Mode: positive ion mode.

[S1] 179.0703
big peaks (above 50% of base peak): 179.0690 [precursor] 161.0596 [C10H9O2+ (loss of H2O)] 147.0440 [C9H7O2+ (loss of CH4O)] 119.0491 [C8H7O+ (loss of C2H4O2)] | mid-size peaks (15-50%): 155.9748 133.0647 [C9H9O+ (loss of CH2O2)] 116.0019 97.9913 73.0284 [C3H5O2+] 58.0654 56.9651 55.0182 [C3H3O+] | small peaks (below 15%): 161.0961 151.0754 [C9H11O2+ (loss of CO)] 148.0475 139.0392 [C7H7O3+ (loss of C3H4)] 137.0959 137.0600 [C8H9O2+ (loss of C2H2O)] 133.1011 121.0645 [C8H9O+ (loss of C2H2O2)] 120.0524 119.0854 109.0649 [C7H9O+ (loss of C3H2O2)] 105.0699 [C8H9+ (loss of C2H2O3)] 105.0334 [C7H5O+ (loss of C3H6O2)] 95.0493 [C6H7O+ (loss of C4H4O2)] 93.0699 [C7H9+ (loss of C3H2O3)] 91.0542 [C7H7+ (loss of C3H4O3)]
Call: Ion C10H11O3+, likely [M+H]+ of C10H10O3; structure open. Confidence 0.96. RT 1.3 min.
Chance of each structure for C10H10O3 [M+H]+: 0.16 Coniferyl aldehyde, COc1cc(C=CC=O)ccc1O; 0.05 3-(3-hydroxy-4-methoxyphenyl)prop-2-enal, COc1ccc(C=CC=O)cc1O; 0.05 Methyl 4-hydroxycinnamate, COC(=O)C=Cc1ccc(O)cc1; 0.74 something else

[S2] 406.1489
big peaks (above 50% of base peak): 303.0862 [C16H15O6+] | mid-size peaks (15-50%): 151.0389 [C8H7O3+] 123.0442 [C7H7O2+] 104.0706 [C4H10NO2+] | small peaks (below 15%): 347.1671 304.0891 285.0757 [C16H13O5+] 278.1140 [C15H18O5+•] 260.1039 193.0492 181.0492 [C9H9O4+] 165.0542 [C9H9O3+] 163.0387 [C9H7O3+] 153.0547 139.0386 [C7H7O3+] 87.0441 [C4H7O2+]
Call: Ion C20H24NO8+, likely [M+H]+ of C20H23NO8; structure open. Confidence 0.94. RT 1.4 min.
Chance of each structure for C20H23NO8 [M+H]+: 0.20 O=C(O)CCCNCc1c(O)cc(O)c2c1OC(c1ccc(O)c(O)c1)C(O)C2 (in silico); 0.80 something else

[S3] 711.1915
big peaks (above 50% of base peak): 163.0387 [C9H7O3+] 139.0389 [C7H7O3+] 127.0389 [C6H7O3+] | mid-size peaks (15-50%): 409.0916 [C22H17O8+] 301.0700 [C16H13O6+] 291.0862 [C15H15O6+] 289.0706 [C15H13O6+] 287.0545 [C15H11O6+] 275.0547 [C14H11O6+] 271.0593 [C15H11O5+] 259.0591 [C14H11O5+] 247.0599 [C13H11O5+] 135.0440 [C8H7O2+] 123.0439 [C7H7O2+] | small peaks (below 15%): 427.1019 [C22H19O9+] 299.0562 283.0600 [C16H11O5+] 273.0753 [C15H13O5+] 269.0437 [C15H9O5+] 257.0439 [C14H9O5+] 243.0651 [C14H11O4+] 233.0438 [C12H9O5+] 229.0491 [C13H9O4+] 205.0496 [C11H9O4+] 165.0543 [C9H9O3+] 151.0390 [C8H7O3+] 147.0432 [C9H7O2+] 73.0284 [C3H5O2+]
Call: Ion C35H35O16+, likely [M+H]+ of C35H34O16; structure open. Confidence 0.98. RT 1.4 min.
Chance of each structure for C35H34O16 [M+H]+: 0.16 Oc1cc(O)c2c(c1)OC(c1ccc(O)c(O)c1)C(OC1OCC(O)C(O)C1O)C2c1c(O)cc(O)c2c1OC(c1ccc(O)c(O)c1)C(O)C2 (in silico); 0.06 Oc1cc(O)c2c(c1)OC(c1ccc(O)c(O)c1)C(O)C2c1c(OC2OCC(O)C(O)C2O)cc(O)c2c1OC(c1ccc(O)c(O)c1)C(O)C2; 0.78 something else

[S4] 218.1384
big peaks (above 50% of base peak): 183.1015 [C10H15O3+ (loss of H2O + NH3)] | mid-size peaks (15-50%): 194.9435 165.0909 [C10H13O2+ (loss of 2 H2O + NH3)] 144.0807 99.0440 [C5H7O2+] | small peaks (below 15%): 212.9539 201.1120 200.1274 199.9967 195.9429 194.9819 184.1048 176.9715 172.1331 [C9H18NO2+ (loss of CH2O2)] 155.1064 [C9H15O2+ (loss of CH5NO2)] 146.9614 145.0843 141.0910 137.0961 128.9507 127.0751 [C7H11O2+ (loss of C3H9NO2)] 125.0596 123.0805 [C8H11O+ (loss of C2H9NO3)] 119.0858 113.0597 [C6H9O2+] 95.0853 93.0700 71.0491
Call: Ion C10H20NO4+, likely [M+NH4]+ of C10H16O4; structure open. Confidence 0.99. RT 1.5 min.

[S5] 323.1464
big peaks (above 50% of base peak): 323.1462 [precursor] | small peaks (below 15%): 306.1376 305.1703 305.1357 [C15H22NaO5+ (loss of H2O)] 301.0528 283.1512 281.1346 [C13H22NaO5+ (loss of C2H2O)] 281.0984 [C12H18NaO6+ (loss of C3H6)] 280.1747 265.1045 [C12H18NaO5+ (loss of C3H6O)] 259.0258 255.0307 241.1431 [C13H21O4+ (loss of C2H3NaO2)] 223.0932 [C10H16NaO4+] 211.1309 [C10H20NaO3+] 165.0911 [C10H13O2+] 139.0388 [C7H7O3+] 135.0805 [C9H11O+] 133.0860 [C6H13O3+] 125.0959 [C8H13O+] 123.0804 [C8H11O+] 107.0856 [C8H11+] 99.0441 [C5H7O2+] 95.0854 [C7H11+] 95.0488 [C6H7O+] 89.0594 [C4H9O2+] 87.0439 [C4H7O2+] 73.0281 [C3H5O2+]
Call: Ion C15H24NaO6+, likely [M+Na]+ of C15H24O6; structure open. Confidence 0.97. RT 1.5 min.
Chance of each structure for C15H24O6 [M+Na]+: 0.08 5,6-dihydroxy-2,3,4-tris(prop-2-enoxy)hexanal, C=CCOC(C=O)C(OCC=C)C(OCC=C)C(O)CO; 0.05 C=C(C)C1(O)C2OC(C)(C)OC2COC12COC(C)(C)O2; 0.87 something else

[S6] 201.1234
big peaks (above 50% of base peak): 140.1069 [C8H14NO+ (loss of CH3NO2)] | mid-size peaks (15-50%): 177.9798 159.9695 158.1175 [C8H16NO2+ (loss of HNCO)] 156.1382 149.9848 131.9742 123.0804 [C8H11O+ (loss of CH6N2O2)] 97.1012 [C7H13+] 95.0855 [C7H11+] | small peaks (below 15%): 183.1005 178.9747 177.9570 169.0495 165.0911 155.9746 146.9612 137.0962 132.9693 128.9507 115.9792 113.9637 99.0801 [C6H11O+] 99.0440 [C5H7O2+] 97.0648 [C6H9O+] 81.0699 [C6H9+] 71.0492 [C4H7O+] 56.0497 [C3H6N+]
Call: Ion formula C9H17N2O3+; adduct and structure open. Confidence 1.00. RT 1.6 min.

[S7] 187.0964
big peaks (above 50% of base peak): 123.0804 [C8H11O+ (loss of CH2O2 + H2O)] | mid-size peaks (15-50%): 187.0982 [precursor] 169.0859 [C9H13O3+ (loss of H2O)] 155.0338 154.0579 151.0753 [C9H11O2+ (loss of 2 H2O)] 141.0909 [C8H13O2+ (loss of CH2O2)] 95.0855 [C7H11+ (loss of C2H4O4)] 88.0215 81.0699 [C6H9+] | small peaks (below 15%): 181.9508 163.9404 155.0656 153.0547 [C8H9O3+ (loss of CH6O)] 127.0750 [C7H11O2+ (loss of C2H4O2)] 127.0389 [C6H7O3+ (loss of C3H8O)] 126.0631 125.0597 [C7H9O2+ (loss of C2H6O2)] 123.1165 119.9751 113.0233 [C5H5O3+ (loss of C4H10O)] 109.0648 [C7H9O+ (loss of C2H6O3)] 105.0700 [C8H9+ (loss of CH6O4)] 99.0805 [C6H11O+ (loss of C3H4O3)] 99.0439 [C5H7O2+ (loss of C4H8O2)] 79.0542 [C6H7+] 71.0492 [C4H7O+] 67.0543 [C5H7+]
Call: Ion C9H15O4+, likely [M+H]+ of C9H14O4; structure open. Confidence 0.96. RT 1.7 min.

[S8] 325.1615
big peaks (above 50% of base peak): 325.1619 [precursor] | small peaks (below 15%): 307.1519 [C15H24NaO5+ (loss of H2O)] 307.1191 306.1385 302.9033 284.8941 283.1521 [C13H24NaO5+ (loss of C2H2O)] 280.1655 274.0787 267.1202 [C12H20NaO5+ (loss of C3H6O)] 265.1407 [C13H22NaO4+ (loss of C2H4O2)] 139.0501 109.0650 [C7H9O+] 95.0853 [C7H11+] 89.0597 [C4H9O2+]
Call: Ion C15H26NaO6+, likely [M+Na]+ of C15H26O6; structure open. Confidence 0.94. RT 1.7 min.

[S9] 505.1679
big peaks (above 50% of base peak): 505.1675 [precursor] 203.0526 [C6H12NaO6+] | mid-size peaks (15-50%): 325.1041 [C17H18NaO5+] | small peaks (below 15%): 140.0681 137.0597 [C8H9O2+]
Call: C23H30O11, seen as [M+Na]+. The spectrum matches Hovetrichoside A, COc1cc(C(CO)C(OC2OC(CO)C(O)C(O)C2O)c2ccc(O)c(OC)c2)ccc1O (MSI level 2). A positional isomer or stereoisomer could give the same spectrum. RT 1.8 min.

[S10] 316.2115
big peaks (above 50% of base peak): 316.2114 [precursor] 102.0913 [C5H12NO+] | mid-size peaks (15-50%): 123.1167 [C9H15+] | small peaks (below 15%): 184.1695 150.0629 149.0596 [C9H9O2+] 128.1069 [C7H14NO+] 115.0388 103.0946 84.0807 81.0698 [C6H9+] 62.0602 [C2H8NO+]
Call: Ion C16H30NO5+, likely [M+H]+ of C16H29NO5; structure open. Confidence 0.90. RT 1.9 min.
Chance of each structure for C16H29NO5 [M+H]+: 0.11 COC(=O)CCC(=O)OCCN1C(C)(C)CC(O)CC1(C)C; 0.03 CC1(C)CC(OC(=O)CCCC(=O)O)CC(C)(C)N1CCO (in silico); 0.03 COC(=O)CCC(=O)OC1CC(C)(C)N(CCO)C(C)(C)C1 (in silico); 0.83 something else

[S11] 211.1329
big peaks (above 50% of base peak): 149.0597 [C9H9O2+ (loss of C3H10O)] 99.0441 [C5H7O2+] | mid-size peaks (15-50%): 169.1222 [C10H17O2+ (loss of C2H2O)] 153.0909 [C9H13O2+ (loss of C3H6O)] 151.1117 [C10H15O+ (loss of C2H4O2)] 135.0804 [C9H11O+ (loss of C3H8O2)] 133.1012 [C10H13+ (loss of C2H6O3)] 109.0648 [C7H9O+] 105.0335 [C7H5O+] 95.0491 [C6H7O+] | small peaks (below 15%): 211.1309 [precursor] 193.1219 [C12H17O2+ (loss of H2O)] 193.0859 183.0802 175.1115 [C12H15O+ (loss of 2 H2O)] 165.0905 [C10H13O2+ (loss of C2H6O)] 155.0856 151.0754 [C9H11O2+ (loss of C3H8O)] 150.0630 142.9817 123.0804 [C8H11O+ (loss of C4H8O2)] 111.0805 [C7H11O+] 109.1011 [C8H13+] 107.0856 [C8H11+] 95.0855 [C7H11+] 93.0698 [C7H9+] 71.0491 [C4H7O+] 57.0338 [C3H5O+]
Call: Ion formula C12H19O3+; adduct and structure open. Confidence 1.00. RT 2.0 min.

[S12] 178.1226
big peaks (above 50% of base peak): 178.1225 [precursor] | mid-size peaks (15-50%): 147.0440 119.0491 [C8H7O+ (loss of C3H9N)] | small peaks (below 15%): 161.0958 [C11H13O+ (loss of NH3)] 161.0596 155.9747 151.0750 151.0390 137.9866 137.0961 [C9H13O+ (loss of C2H3N)] 137.0599 135.0804 [C9H11O+ (loss of C2H5N)] 133.1010 [C10H13+ (loss of CH3NO)] 133.0647 [C9H9O+ (loss of C2H7N)] 131.9745 121.0647 [C8H9O+ (loss of C3H7N)] 119.0854 [C9H11+ (loss of C2H5NO)] 113.9638 107.0851 [C8H11+ (loss of C3H5NO)] 105.0700 [C8H9+ (loss of C3H7NO)] 95.0854 [C7H11+ (loss of C4H5NO)] 95.0493 [C6H7O+ (loss of C5H9N)] 91.0541 [C7H7+ (loss of C4H9NO)] 88.0214 81.0699 [C6H9+ (loss of C5H7NO)] 73.0284 58.0654 [C3H8N+] 55.0182 [C3H3O+]
Call: Ion formula C11H16NO+; adduct and structure open. Confidence 0.94. RT 2.0 min.
Chance of each structure for C11H16NO [M]+: 0.33 trimethyl(phenacyl)azanium, C[N+](C)(C)CC(=O)c1ccccc1; 0.67 something else

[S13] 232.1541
big peaks (above 50% of base peak): 232.1540 [precursor] 186.1491 [C10H20NO2+ (loss of CH2O2)] 172.1328 [C9H18NO2+ (loss of C2H4O2)] 167.9507 132.0653 [C5H10NO3+] 102.0548 [C4H8NO2+] 95.0856 [C7H11+] 86.0601 [C4H8NO+] | mid-size peaks (15-50%): 215.9780 215.0695 214.1441 [C11H20NO3+ (loss of H2O)] 208.9548 191.0675 186.1120 [C9H16NO3+ (loss of C2H6O)] 175.0964 [C8H15O4+ (loss of C3H7N)] 174.1280 173.0962 140.1071 [C8H14NO+ (loss of C3H8O3)] 137.0596 [C8H9O2+ (loss of C3H13NO2)] 111.0804 [C7H11O+] 109.0649 [C7H9O+] 107.0857 [C8H11+] 85.0397 81.0698 [C6H9+] 74.0602 [C3H8NO+] 72.0443 [C3H6NO+] 71.0492 [C4H7O+] 61.0399
Call: Ion formula C11H22NO4+; adduct and structure open. Confidence 1.00. RT 2.0 min.

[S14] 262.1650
big peaks (above 50% of base peak): 256.9407 245.1365 238.9290 227.1273 [C12H19O4+ (loss of H2O + NH3)] 221.0782 209.1171 [C12H17O3+ (loss of 2 H2O + NH3)] 181.1226 [C11H17O2+ (loss of CH7NO3)] 167.1067 [C10H15O2+ (loss of C2H9NO3)] 95.0491 [C6H7O+] 90.9766 81.0699 [C6H9+] 81.0335 [C5H5O+] | mid-size peaks (15-50%): 262.1639 [precursor] 197.1174 [C11H17O3+ (loss of CH7NO2)] 191.1069 [C12H15O2+ (loss of H9NO3)] 181.0493 163.1112 [C11H15O+ (loss of CH9NO4)] 155.1067 [C9H15O2+] 151.0754 [C9H11O2+] 149.0958 [C10H13O+] 123.0806 [C8H11O+] 107.0855 [C8H11+] 101.0597 [C5H9O2+] 99.0441 [C5H7O2+] 95.0854 [C7H11+] 91.0542 [C7H7+] 87.0440 [C4H7O2+] 71.0493 [C4H7O+]
Call: Ion C12H24NO5+, likely [M+NH4]+ of C12H20O5; structure open. Confidence 0.96. RT 2.1 min.

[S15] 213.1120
big peaks (above 50% of base peak): 167.0702 [C9H11O3+ (loss of C2H6O)] | mid-size peaks (15-50%): 213.1107 [precursor] 195.1016 [C11H15O3+ (loss of H2O)] 163.0753 [C10H11O2+ (loss of CH6O2)] 149.9404 135.0804 [C9H11O+ (loss of C2H6O3)] 107.0491 [C7H7O+] | small peaks (below 15%): 177.0910 [C11H13O2+ (loss of 2 H2O)] 172.9564 168.0738 167.1065 [C10H15O2+ (loss of CH2O2)] 155.0702 [C8H11O3+ (loss of C3H6O)] 153.0910 [C9H13O2+ (loss of C2H4O2)] 150.0632 149.0960 [C10H13O+ (loss of CH2O2 + H2O)] 131.9298 125.0599 [C7H9O2+ (loss of C4H8O2)] 109.0648 [C7H9O+] 107.0855 [C8H11+] 100.0473 99.0440 [C5H7O2+] 95.0855 [C7H11+] 95.0491 [C6H7O+] 93.0699 [C7H9+] 88.0757 85.0649 [C5H9O+] 84.9596 81.0699 [C6H9+]
Call: Ion C11H17O4+, likely [M+H]+ of C11H16O4; structure open. Confidence 0.97. RT 2.1 min.

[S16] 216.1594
big peaks (above 50% of base peak): 198.1489 [C11H20NO2+ (loss of H2O)] | mid-size peaks (15-50%): 216.1596 [precursor] 151.9375 87.0440 [C4H7O2+] 86.0600 [C4H8NO+] | small peaks (below 15%): 199.1521 199.0962 198.0013 193.9476 192.9491 181.0854 176.0132 174.9540 173.0810 166.0287 156.1107 155.1067 [C9H15O2+ (loss of C2H7NO)] 155.0702 139.0754 [C8H11O2+ (loss of C3H11NO)] 133.9272 130.1226 [C7H16NO+ (loss of C4H6O2)] 125.0962 111.0803 [C7H11O+] 98.0599 [C5H8NO+] 95.0855 [C7H11+] 81.0699 71.0492 69.0701
Call: Ion C11H22NO3+, likely [M+H]+ of C11H21NO3; structure open. Confidence 0.86. RT 2.2 min.

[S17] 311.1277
big peaks (above 50% of base peak): 211.0753 [C14H11O2+] | mid-size peaks (15-50%): 253.0857 [C16H13O3+ (loss of C3H6O)] | small peaks (below 15%): 293.1155 275.1077 [C19H15O2+ (loss of 2 H2O)] 269.1176 [C17H17O3+ (loss of C2H2O)] 265.1227 257.0965 [C19H13O+ (loss of 3 H2O)] 254.0893 251.1096 249.0916 237.0911 236.0661 235.0756 225.0911 [C15H13O2+ (loss of C4H6O2)] 221.0802 [C12H13O4+ (loss of C7H6)] 212.0786 206.0570 199.0750 197.0806 [C10H13O4+] 183.0802 103.0389 95.0491
Call: Ion formula C19H19O4+; adduct and structure open. Confidence 1.00. RT 2.2 min.

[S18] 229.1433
big peaks (above 50% of base peak): 99.0441 [C5H7O2+] 95.0491 [C6H7O+] | mid-size peaks (15-50%): 211.1327 [C12H19O3+ (loss of H2O)] 193.1224 [C12H17O2+ (loss of 2 H2O)] 169.1222 [C10H17O2+ (loss of C2H4O2)] 153.0909 [C9H13O2+ (loss of C3H8O2)] 151.1117 [C10H15O+ (loss of C2H6O3)] 135.0804 [C9H11O+ (loss of C3H10O3)] 109.0648 [C7H9O+] | small peaks (below 15%): 193.0864 189.1271 183.1018 [C10H15O3+ (loss of C2H6O)] 175.1120 [C12H15O+ (loss of 3 H2O)] 169.0858 [C9H13O3+ (loss of C3H8O)] 167.0703 [C9H11O3+ (loss of C3H10O)] 165.0910 [C10H13O2+ (loss of C2H8O2)] 151.0754 [C9H11O2+ (loss of C3H10O2)] 133.1013 [C10H13+ (loss of C2H8O4)] 123.0803 [C8H11O+] 111.0804 [C7H11O+] 109.1011 [C8H13+] 107.0855 [C8H11+] 99.0804 [C6H11O+] 95.0855 [C7H11+] 93.0699 [C7H9+] 85.0648 81.0699 [C6H9+] 71.0492 [C4H7O+]
Call: Ion formula C12H21O4+; adduct and structure open. Confidence 1.00. RT 2.2 min.

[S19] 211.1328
big peaks (above 50% of base peak): 99.0440 [C5H7O2+] | mid-size peaks (15-50%): 183.0802 169.1222 [C10H17O2+ (loss of C2H2O)] 153.0909 [C9H13O2+ (loss of C3H6O)] 151.1116 [C10H15O+ (loss of C2H4O2)] 149.0597 [C9H9O2+ (loss of C3H10O)] 135.0804 [C9H11O+ (loss of C3H8O2)] 109.0648 [C7H9O+] 105.0335 [C7H5O+] 95.0491 [C6H7O+] | small peaks (below 15%): 211.1317 [precursor] 193.1219 [C12H17O2+ (loss of H2O)] 193.0854 181.0647 175.1117 [C12H15O+ (loss of 2 H2O)] 165.0698 155.0854 150.0625 133.1012 [C10H13+ (loss of C2H6O3)] 123.0805 [C8H11O+ (loss of C4H8O2)] 111.0804 109.1012 [C8H13+] 107.0855 [C8H11+] 100.0472 95.0855 [C7H11+] 93.0699 [C7H9+] 81.0698 71.0492 [C4H7O+]
Call: Ion formula C12H19O3+; adduct and structure open. Confidence 1.00. RT 2.3 min.

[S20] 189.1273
big peaks (above 50% of base peak): 189.1273 [precursor] | mid-size peaks (15-50%): 171.1167 [C13H15+ (loss of H2O)] | small peaks (below 15%): 174.1039 172.1202 166.9817 166.0290 165.9818 159.1168 [C12H15+ (loss of CH2O)] 156.0933 [C12H12+•] 153.0910 149.0234 148.0184 147.1168 [C11H15+ (loss of C2H2O)] 147.0803 [C10H11O+ (loss of C3H6)] 145.1011 [C11H13+ (loss of C2H4O)] 143.0856 [C11H11+ (loss of C2H6O)] 137.9869 135.0804 [C9H11O+ (loss of C4H6)] 131.0858 [C10H11+ (loss of C3H6O)] 125.0960 [C8H13O+ (loss of C5H4)] 124.0835 121.9660 119.0855 [C9H11+ (loss of C4H6O)] 107.0854 [C8H11+ (loss of C5H6O)] 105.0699 [C8H9+ (loss of C5H8O)] 97.1012 [C7H13+ (loss of C6H4O)] 83.0855 [C6H11+] 69.0336 [C4H5O+]
Call: Ion formula C13H17O+; adduct and structure open. Confidence 0.99. RT 2.4 min.

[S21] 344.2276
big peaks (above 50% of base peak): 327.2010 [C14H31O8+ (loss of NH3)] 133.0858 [C6H13O3+] 89.0596 [C4H9O2+] | mid-size peaks (15-50%): 177.1120 [C8H17O4+] | small peaks (below 15%): 328.2043 283.1749 239.1488 221.1380 163.0752 134.0891 107.0702 90.0630 87.0440
Call: Best structure, with high confidence: heptaethylene glycol, OCCOCCOCCOCCOCCOCCOCCO (C14H30O8, [M+NH4]+). Confidence 0.96. RT 2.4 min.
Chance of each structure for C14H30O8 [M+NH4]+: 0.96 heptaethylene glycol, OCCOCCOCCOCCOCCOCCOCCO; 0.04 something else

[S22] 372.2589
big peaks (above 50% of base peak): 327.2011 [C14H31O8+ (loss of C2H7N)] 133.0859 [C6H13O3+] 89.0597 [C4H9O2+] | mid-size peaks (15-50%): 372.2585 [precursor] 177.1120 [C8H17O4+] | small peaks (below 15%): 328.2047 283.1753 [C12H27O7+ (loss of C4H11NO)] 239.1487 [C10H23O6+] 221.1386 134.0892 107.0703 103.0390 90.0630 87.0440
Call: Ion C16H38NO8+, likely [M+NH4]+ of C16H34O8; structure open. Confidence 0.95. RT 2.4 min.
Chance of each structure for C16H34O8 [M+NH4]+: 0.20 CCOCCOCCOCCOCCOCCOCCOCCO; 0.80 something else

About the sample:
Source given for the study: built environment
Instrument: Q Exactive
Material: metal surface swab
Method: C18 positive ESI Q Exactive Plus
Surface location: stair_handrail
Extract: 50% ethanol
Setting: office building
Data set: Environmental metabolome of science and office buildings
